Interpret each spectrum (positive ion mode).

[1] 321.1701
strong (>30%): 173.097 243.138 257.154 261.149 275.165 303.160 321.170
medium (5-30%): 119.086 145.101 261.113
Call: Likely formula C18H24O5 ([M+H]+, ion C18H25O5+). Confidence 0.86. RT 274 s.
Peak assignments: m/z 119.086 C9H11+ | m/z 145.101 C11H13+ (C7H12O5 lost) | m/z 173.097 C12H13O+ (C6H12O4 lost) | m/z 243.138 C16H19O2+ (C2H6O3 lost) | m/z 257.154 C17H21O2+ (CH2O2 + H2O lost) | m/z 261.113 C15H17O4+ (C3H8O lost) | m/z 261.149 C16H21O3+ (C2H4O2 lost) | m/z 275.165 C17H23O3+ (CH2O2 lost) | m/z 303.160 C18H23O4+ (H2O lost) | m/z 321.170 C18H25O5+ (precursor)

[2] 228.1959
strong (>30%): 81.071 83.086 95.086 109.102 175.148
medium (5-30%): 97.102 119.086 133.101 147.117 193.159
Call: The ion is C13H26NO2+. Likely class: Fatty Acyls. Confidence 1.00. RT 279 s.
Peak assignments: m/z 81.071 C6H9+ (C7H17NO2 lost) | m/z 83.086 C6H11+ (C7H15NO2 lost) | m/z 95.086 C7H11+ (C6H15NO2 lost) | m/z 97.102 C7H13+ (C6H13NO2 lost) | m/z 109.102 C8H13+ (C5H13NO2 lost) | m/z 119.086 C9H11+ (C4H15NO2 lost) | m/z 133.101 C10H13+ (C3H13NO2 lost) | m/z 147.117 C11H15+ (C2H11NO2 lost) | m/z 175.148 C13H19+ (2 H2O + NH3 lost) | m/z 193.159 C13H21O+ (H2O + NH3 lost)

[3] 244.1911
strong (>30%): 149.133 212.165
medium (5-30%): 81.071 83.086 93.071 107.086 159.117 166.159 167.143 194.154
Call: Likely formula C13H25NO3 ([M+H]+, ion C13H26NO3+). Likely class: Fatty Acyls. Confidence 1.00. RT 282 s.
Peak assignments: m/z 81.071 C6H9+ (C7H17NO3 lost) | m/z 83.086 C6H11+ (C7H15NO3 lost) | m/z 93.071 C7H9+ (C6H17NO3 lost) | m/z 107.086 C8H11+ (C5H15NO3 lost) | m/z 149.133 C11H17+ (C2H9NO3 lost) | m/z 159.117 C12H15+ (CH11NO3 lost) | m/z 166.159 C11H20N+ (C2H6O3 lost) | m/z 167.143 C11H19O+ (C2H7NO2 lost) | m/z 194.154 C12H20NO+ (CH6O2 lost) | m/z 212.165 C12H22NO2+ (CH4O lost)

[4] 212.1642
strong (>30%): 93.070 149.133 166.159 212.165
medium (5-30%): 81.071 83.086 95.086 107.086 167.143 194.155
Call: The ion is C12H22NO2+. Confidence 1.00. RT 282 s.
Peak assignments: m/z 81.071 C6H9+ (C6H13NO2 lost) | m/z 83.086 C6H11+ (C6H11NO2 lost) | m/z 93.070 C7H9+ (C5H13NO2 lost) | m/z 95.086 C7H11+ (C5H11NO2 lost) | m/z 107.086 C8H11+ (C4H11NO2 lost) | m/z 149.133 C11H17+ (CH5NO2 lost) | m/z 166.159 C11H20N+ (CH2O2 lost) | m/z 194.155 C12H20NO+ (H2O lost) | m/z 212.165 C12H22NO2+ (precursor)

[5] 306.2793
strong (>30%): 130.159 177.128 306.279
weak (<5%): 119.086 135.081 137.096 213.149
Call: Likely formula C20H35NO ([M+H]+, ion C20H36NO+). Confidence 0.78. RT 284 s.
Peak assignments: m/z 130.159 C8H20N+ (C12H16O lost) | m/z 137.096 C9H13O+ (C11H23N lost) | m/z 177.128 C12H17O+ (C8H19N lost) | m/z 306.279 C20H36NO+ (precursor)
Chance of each structure for C20H35NO [M+H]+: 2-tert-butyl-6-[(dibutylamino)methyl]-4-methylphenol, CCCCN(CCCC)Cc1cc(C)cc(C(C)(C)C)c1O: 0.34 | 2-tert-butyl-4-[(dibutylamino)methyl]-6-methylphenol, CCCCN(CCCC)Cc1cc(C)c(O)c(C(C)(C)C)c1: 0.04 | something else: 0.62

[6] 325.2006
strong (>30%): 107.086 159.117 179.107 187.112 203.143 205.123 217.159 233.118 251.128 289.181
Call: The ion is C18H29O5+. Confidence 1.00. RT 286 s.
Peak assignments: m/z 107.086 C8H11+ | m/z 159.117 C12H15+ (C6H14O5 lost) | m/z 179.107 C11H15O2+ (C7H14O3 lost) | m/z 203.143 C14H19O+ (C4H10O4 lost) | m/z 205.123 C13H17O2+ (C5H12O3 lost) | m/z 217.159 C15H21O+ (C3H8O4 lost) | m/z 251.128 C14H19O4+ (C4H10O lost) | m/z 289.181 C18H25O3+ (2 H2O lost)

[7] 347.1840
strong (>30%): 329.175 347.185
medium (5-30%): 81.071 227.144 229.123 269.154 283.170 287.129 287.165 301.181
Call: The ion is C20H27O5+. Confidence 1.00. RT 286 s.
Peak assignments: m/z 81.071 C6H9+ | m/z 227.144 C16H19O+ (C4H8O4 lost) | m/z 229.123 C15H17O2+ (C5H10O3 lost) | m/z 269.154 C18H21O2+ (C2H6O3 lost) | m/z 283.170 C19H23O2+ (CH2O2 + H2O lost) | m/z 287.129 C17H19O4+ (C3H8O lost) | m/z 287.165 C18H23O3+ (C2H4O2 lost) | m/z 301.181 C19H25O3+ (CH2O2 lost) | m/z 329.175 C20H25O4+ (H2O lost) | m/z 347.185 C20H27O5+ (precursor)

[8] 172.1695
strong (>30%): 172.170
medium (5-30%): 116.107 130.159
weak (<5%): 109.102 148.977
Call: Likely formula C10H21NO ([M+H]+, ion C10H22NO+). Likely class: Carboxylic acids and derivatives. Confidence 0.98. RT 288 s.
Peak assignments: m/z 116.107 C6H14NO+ (C4H8 lost) | m/z 130.159 C8H20N+ (C2H2O lost) | m/z 172.170 C10H22NO+ (precursor)
Chance of each structure for C10H21NO [M+H]+: N,N-Dibutylacetamide, CCCCN(CCCC)C(C)=O: 0.17 | something else: 0.83

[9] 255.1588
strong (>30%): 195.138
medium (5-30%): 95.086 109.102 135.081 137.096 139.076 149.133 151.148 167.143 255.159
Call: The ion is C14H23O4+. Confidence 0.99. RT 288 s.
Peak assignments: m/z 95.086 C7H11+ (C7H12O4 lost) | m/z 109.102 C8H13+ (C6H10O4 lost) | m/z 135.081 C9H11O+ (C5H12O3 lost) | m/z 137.096 C9H13O+ (C5H10O3 lost) | m/z 139.076 C8H11O2+ (C6H12O2 lost) | m/z 149.133 C11H17+ (C3H6O4 lost) | m/z 151.148 C11H19+ (C3H4O4 lost) | m/z 167.143 C11H19O+ (C3H4O3 lost) | m/z 195.138 C12H19O2+ (C2H4O2 lost) | m/z 255.159 C14H23O4+ (precursor)

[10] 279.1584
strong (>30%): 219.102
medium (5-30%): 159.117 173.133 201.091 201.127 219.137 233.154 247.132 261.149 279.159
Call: The ion is C16H23O4+. Confidence 1.00. RT 289 s.
Peak assignments: m/z 173.133 C13H17+ (C3H6O4 lost) | m/z 201.091 C13H13O2+ (C3H10O2 lost) | m/z 201.127 C14H17O+ (C2H6O3 lost) | m/z 219.102 C13H15O3+ (C3H8O lost) | m/z 233.154 C15H21O2+ (CH2O2 lost) | m/z 261.149 C16H21O3+ (H2O lost) | m/z 279.159 C16H23O4+ (precursor)

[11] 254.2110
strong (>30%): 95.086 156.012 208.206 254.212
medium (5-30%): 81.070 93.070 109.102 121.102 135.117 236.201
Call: The ion is C15H28NO2+. Confidence 1.00. RT 290 s.
Peak assignments: m/z 81.070 C6H9+ (C9H19NO2 lost) | m/z 93.070 C7H9+ (C8H19NO2 lost) | m/z 95.086 C7H11+ (C8H17NO2 lost) | m/z 109.102 C8H13+ (C7H15NO2 lost) | m/z 121.102 C9H13+ (C6H15NO2 lost) | m/z 135.117 C10H15+ (C5H13NO2 lost) | m/z 208.206 C14H26N+ (CH2O2 lost) | m/z 236.201 C15H26NO+ (H2O lost) | m/z 254.212 C15H28NO2+ (precursor)

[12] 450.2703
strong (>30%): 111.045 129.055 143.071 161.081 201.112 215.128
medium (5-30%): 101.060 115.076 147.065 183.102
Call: Likely formula C21H36O9 ([M+NH4]+, ion C21H40NO9+). Confidence 0.98. RT 291 s.
Peak assignments: m/z 101.060 C5H9O2+ | m/z 111.045 C6H7O2+ | m/z 115.076 C6H11O2+ | m/z 129.055 C6H9O3+ | m/z 143.071 C7H11O3+ | m/z 147.065 C6H11O4+ | m/z 161.081 C7H13O4+ | m/z 183.102 C10H15O3+ | m/z 201.112 C10H17O4+ | m/z 215.128 C11H19O4+

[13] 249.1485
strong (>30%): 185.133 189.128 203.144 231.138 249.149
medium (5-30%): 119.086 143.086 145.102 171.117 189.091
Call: The ion is C15H21O3+. Confidence 1.00. RT 292 s.
Peak assignments: m/z 119.086 C9H11+ (C6H10O3 lost) | m/z 143.086 C11H11+ (C4H10O3 lost) | m/z 145.102 C11H13+ (C4H8O3 lost) | m/z 171.117 C13H15+ (C2H6O3 lost) | m/z 185.133 C14H17+ (CH2O2 + H2O lost) | m/z 189.091 C12H13O2+ (C3H8O lost) | m/z 189.128 C13H17O+ (C2H4O2 lost) | m/z 203.144 C14H19O+ (CH2O2 lost) | m/z 231.138 C15H19O2+ (H2O lost) | m/z 249.149 C15H21O3+ (precursor)

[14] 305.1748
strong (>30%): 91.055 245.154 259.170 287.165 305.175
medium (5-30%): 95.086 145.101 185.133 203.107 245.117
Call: The ion is C18H25O4+. Confidence 1.00. RT 293 s.
Peak assignments: m/z 91.055 C7H7+ | m/z 95.086 C7H11+ | m/z 145.101 C11H13+ (C7H12O4 lost) | m/z 185.133 C14H17+ (C4H8O4 lost) | m/z 203.107 C13H15O2+ (C5H10O2 lost) | m/z 245.117 C15H17O3+ (C3H8O lost) | m/z 245.154 C16H21O2+ (C2H4O2 lost) | m/z 259.170 C17H23O2+ (CH2O2 lost) | m/z 287.165 C18H23O3+ (H2O lost) | m/z 305.175 C18H25O4+ (precursor)

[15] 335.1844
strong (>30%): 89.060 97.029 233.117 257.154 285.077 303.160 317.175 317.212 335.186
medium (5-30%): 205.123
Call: The ion is C19H27O5+. Confidence 1.00. RT 294 s.
Peak assignments: m/z 97.029 C5H5O2+ | m/z 205.123 C13H17O2+ (C6H10O3 lost) | m/z 233.117 C14H17O3+ (C5H10O2 lost) | m/z 257.154 C17H21O2+ (C2H6O3 lost) | m/z 303.160 C18H23O4+ (CH4O lost) | m/z 317.175 C19H25O4+ (H2O lost) | m/z 335.186 C19H27O5+ (precursor)

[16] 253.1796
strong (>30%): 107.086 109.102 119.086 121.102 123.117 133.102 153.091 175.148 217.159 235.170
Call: Likely formula C15H24O3 ([M+H]+, ion C15H25O3+). Confidence 0.81. RT 295 s.
Peak assignments: m/z 107.086 C8H11+ (C7H14O3 lost) | m/z 109.102 C8H13+ (C7H12O3 lost) | m/z 119.086 C9H11+ (C6H14O3 lost) | m/z 121.102 C9H13+ (C6H12O3 lost) | m/z 123.117 C9H15+ (C6H10O3 lost) | m/z 133.102 C10H13+ (C5H12O3 lost) | m/z 153.091 C9H13O2+ (C6H12O lost) | m/z 175.148 C13H19+ (C2H6O3 lost) | m/z 217.159 C15H21O+ (2 H2O lost) | m/z 235.170 C15H23O2+ (H2O lost)

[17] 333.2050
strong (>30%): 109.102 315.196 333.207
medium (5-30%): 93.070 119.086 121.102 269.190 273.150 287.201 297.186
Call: Best ion formula, uncertain: C20H29O4+. Confidence 0.84. RT 297 s.
Peak assignments: m/z 93.070 C7H9+ | m/z 109.102 C8H13+ | m/z 119.086 C9H11+ | m/z 121.102 C9H13+ | m/z 269.190 C19H25O+ (CH2O2 + H2O lost) | m/z 273.150 C17H21O3+ (C3H8O lost) | m/z 287.201 C19H27O2+ (CH2O2 lost) | m/z 297.186 C20H25O2+ (2 H2O lost) | m/z 315.196 C20H27O3+ (H2O lost) | m/z 333.207 C20H29O4+ (precursor)

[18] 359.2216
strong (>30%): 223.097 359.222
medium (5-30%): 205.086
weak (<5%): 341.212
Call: The ion is C22H31O4+. Confidence 1.00. RT 298 s.
Peak assignments: m/z 205.086 C12H13O3+ (C10H18O lost) | m/z 223.097 C12H15O4+ (C10H16 lost) | m/z 359.222 C22H31O4+ (precursor)

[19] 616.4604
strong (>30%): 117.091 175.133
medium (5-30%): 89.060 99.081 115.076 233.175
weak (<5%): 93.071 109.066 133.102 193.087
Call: [M+NH4]+ of C30H62O11: PPG (10), CC(O)COC(C)COC(C)COC(C)COC(C)COC(C)COC(C)COC(C)COC(C)COC(C)CO, or an isomer much like it. Likely class: Organooxygen compounds. Confidence 0.91. RT 298 s.
Peak assignments: m/z 89.060 C4H9O2+ | m/z 93.071 C7H9+ | m/z 99.081 C6H11O+ | m/z 109.066 C7H9O+ | m/z 115.076 C6H11O2+ | m/z 117.091 C6H13O2+ | m/z 133.102 C10H13+ | m/z 175.133 C9H19O3+ | m/z 193.087 C11H13O3+ | m/z 233.175 C12H25O4+
Chance of each structure for C30H62O11 [M+NH4]+: PPG (10), CC(O)COC(C)COC(C)COC(C)COC(C)COC(C)COC(C)COC(C)COC(C)COC(C)CO: 0.40 | CC(O)COC(C)COC(C)COC(C)COC(C)COCC(C)OCC(C)OCC(C)OCC(C)OCC(C)O: 0.10 | something else: 0.50

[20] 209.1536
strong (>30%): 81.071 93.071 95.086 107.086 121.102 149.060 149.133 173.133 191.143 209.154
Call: The ion is C13H21O2+. Confidence 1.00. RT 298 s.
Peak assignments: m/z 81.071 C6H9+ (C7H12O2 lost) | m/z 93.071 C7H9+ (C6H12O2 lost) | m/z 95.086 C7H11+ (C6H10O2 lost) | m/z 107.086 C8H11+ (C5H10O2 lost) | m/z 121.102 C9H13+ (C4H8O2 lost) | m/z 149.133 C11H17+ (C2H4O2 lost) | m/z 173.133 C13H17+ (2 H2O lost) | m/z 191.143 C13H19O+ (H2O lost) | m/z 209.154 C13H21O2+ (precursor)

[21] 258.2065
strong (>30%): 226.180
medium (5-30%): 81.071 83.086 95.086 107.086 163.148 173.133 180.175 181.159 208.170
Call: Likely formula C14H27NO3 ([M+H]+, ion C14H28NO3+). Confidence 0.99. RT 299 s.
Peak assignments: m/z 81.071 C6H9+ (C8H19NO3 lost) | m/z 83.086 C6H11+ (C8H17NO3 lost) | m/z 95.086 C7H11+ (C7H17NO3 lost) | m/z 107.086 C8H11+ (C6H17NO3 lost) | m/z 163.148 C12H19+ (C2H9NO3 lost) | m/z 173.133 C13H17+ (CH11NO3 lost) | m/z 180.175 C12H22N+ (C2H6O3 lost) | m/z 181.159 C12H21O+ (C2H7NO2 lost) | m/z 208.170 C13H22NO+ (CH6O2 lost) | m/z 226.180 C13H24NO2+ (CH4O lost)
Chance of each structure for C14H27NO3 [M+H]+: COC(=O)CCCCCCCCCCCC(N)=O (in silico): 0.09 | 14-amino-14-oxotetradecanoic acid, NC(=O)CCCCCCCCCCCCC(=O)O (in silico): 0.03 | something else: 0.88

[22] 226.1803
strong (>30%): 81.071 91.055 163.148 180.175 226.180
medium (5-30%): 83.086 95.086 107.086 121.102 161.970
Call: The ion is C13H24NO2+. Confidence 1.00. RT 299 s.
Peak assignments: m/z 81.071 C6H9+ (C7H15NO2 lost) | m/z 83.086 C6H11+ (C7H13NO2 lost) | m/z 91.055 C7H7+ (C6H17NO2 lost) | m/z 95.086 C7H11+ (C6H13NO2 lost) | m/z 107.086 C8H11+ (C5H13NO2 lost) | m/z 121.102 C9H13+ (C4H11NO2 lost) | m/z 163.148 C12H19+ (CH5NO2 lost) | m/z 180.175 C12H22N+ (CH2O2 lost) | m/z 226.180 C13H24NO2+ (precursor)

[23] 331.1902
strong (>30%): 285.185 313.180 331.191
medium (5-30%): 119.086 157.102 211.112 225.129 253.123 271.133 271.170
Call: The ion is C20H27O4+. Confidence 0.99. RT 303 s.
Peak assignments: m/z 119.086 C9H11+ | m/z 157.102 C12H13+ (C8H14O4 lost) | m/z 211.112 C15H15O+ (C5H12O3 lost) | m/z 225.129 C16H17O+ (C4H10O3 lost) | m/z 253.123 C17H17O2+ (C3H10O2 lost) | m/z 271.133 C17H19O3+ (C3H8O lost) | m/z 271.170 C18H23O2+ (C2H4O2 lost) | m/z 285.185 C19H25O2+ (CH2O2 lost) | m/z 313.180 C20H25O3+ (H2O lost) | m/z 331.191 C20H27O4+ (precursor)

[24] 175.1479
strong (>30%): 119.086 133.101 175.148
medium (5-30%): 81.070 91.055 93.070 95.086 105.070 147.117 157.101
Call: The ion is C13H19+. May be an in-source fragment. Confidence 1.00. RT 305 s.
Peak assignments: m/z 81.070 C6H9+ (C7H10 lost) | m/z 91.055 C7H7+ (C6H12 lost) | m/z 93.070 C7H9+ (C6H10 lost) | m/z 95.086 C7H11+ (C6H8 lost) | m/z 105.070 C8H9+ (C5H10 lost) | m/z 119.086 C9H11+ (C4H8 lost) | m/z 133.101 C10H13+ (C3H6 lost) | m/z 147.117 C11H15+ (C2H4 lost) | m/z 175.148 C13H19+ (precursor)

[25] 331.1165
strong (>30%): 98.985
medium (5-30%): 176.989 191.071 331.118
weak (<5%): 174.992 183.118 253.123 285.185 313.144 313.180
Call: Not annotated. RT 306 s.

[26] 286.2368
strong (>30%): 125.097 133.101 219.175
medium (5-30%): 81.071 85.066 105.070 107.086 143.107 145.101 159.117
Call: Best ion formula, uncertain: C16H32NO3+. Confidence 0.65. RT 306 s.
Peak assignments: m/z 81.071 C6H9+ | m/z 85.066 C5H9O+ | m/z 105.070 C8H9+ (C8H23NO3 lost) | m/z 107.086 C8H11+ (C8H21NO3 lost) | m/z 125.097 C8H13O+ (C8H19NO2 lost) | m/z 133.101 C10H13+ (C6H19NO3 lost) | m/z 143.107 C8H15O2+ (C8H17NO lost) | m/z 145.101 C11H13+ (C5H19NO3 lost) | m/z 219.175 C15H23O+ (CH9NO2 lost)

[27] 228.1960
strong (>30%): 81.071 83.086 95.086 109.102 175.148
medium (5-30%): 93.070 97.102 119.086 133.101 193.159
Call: The ion is C13H26NO2+. Likely class: Fatty Acyls. Confidence 1.00. RT 306 s.
Peak assignments: m/z 81.071 C6H9+ (C7H17NO2 lost) | m/z 83.086 C6H11+ (C7H15NO2 lost) | m/z 93.070 C7H9+ (C6H17NO2 lost) | m/z 95.086 C7H11+ (C6H15NO2 lost) | m/z 97.102 C7H13+ (C6H13NO2 lost) | m/z 109.102 C8H13+ (C5H13NO2 lost) | m/z 119.086 C9H11+ (C4H15NO2 lost) | m/z 133.101 C10H13+ (C3H13NO2 lost) | m/z 175.148 C13H19+ (2 H2O + NH3 lost) | m/z 193.159 C13H21O+ (H2O + NH3 lost)

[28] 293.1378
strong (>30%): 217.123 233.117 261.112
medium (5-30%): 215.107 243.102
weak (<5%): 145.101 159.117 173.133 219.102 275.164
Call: The ion is C16H21O5+. Confidence 1.00. RT 311 s.
Peak assignments: m/z 215.107 C14H15O2+ (C2H6O3 lost) | m/z 217.123 C14H17O2+ (C2H4O3 lost) | m/z 233.117 C14H17O3+ (C2H4O2 lost) | m/z 243.102 C15H15O3+ (CH6O2 lost) | m/z 261.112 C15H17O4+ (CH4O lost)

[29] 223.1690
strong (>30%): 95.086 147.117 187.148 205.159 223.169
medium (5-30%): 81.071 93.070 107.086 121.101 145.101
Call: The ion is C14H23O2+. Confidence 1.00. RT 312 s.
Peak assignments: m/z 81.071 C6H9+ (C8H14O2 lost) | m/z 93.070 C7H9+ (C7H14O2 lost) | m/z 95.086 C7H11+ (C7H12O2 lost) | m/z 107.086 C8H11+ (C6H12O2 lost) | m/z 121.101 C9H13+ (C5H10O2 lost) | m/z 145.101 C11H13+ (C3H10O2 lost) | m/z 147.117 C11H15+ (C3H8O2 lost) | m/z 187.148 C14H19+ (2 H2O lost) | m/z 205.159 C14H21O+ (H2O lost) | m/z 223.169 C14H23O2+ (precursor)

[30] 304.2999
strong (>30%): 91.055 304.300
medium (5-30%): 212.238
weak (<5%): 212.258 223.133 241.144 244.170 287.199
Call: [M]+ of C21H38N: Benzododecinium, CCCCCCCCCCCC[N+](C)(C)Cc1ccccc1, or an isomer much like it. Likely class: Benzene and substituted derivatives. Confidence 0.97. RT 313 s.
Peak assignments: m/z 91.055 C7H7+ | m/z 212.238 C14H30N+ (C7H8 lost) | m/z 304.300 C21H38N+ (precursor)
Chance of each structure for C21H38N [M]+: Benzododecinium, CCCCCCCCCCCC[N+](C)(C)Cc1ccccc1: 0.97 | something else: 0.03

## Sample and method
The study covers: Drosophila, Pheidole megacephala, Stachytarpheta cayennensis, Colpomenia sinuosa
Instrument: Q Exactive
Extract: methanol (100%)
Material: seawater dissolved organic matter
Latitude and longitude as deposited: 21.59 N, 157.96 W
Method: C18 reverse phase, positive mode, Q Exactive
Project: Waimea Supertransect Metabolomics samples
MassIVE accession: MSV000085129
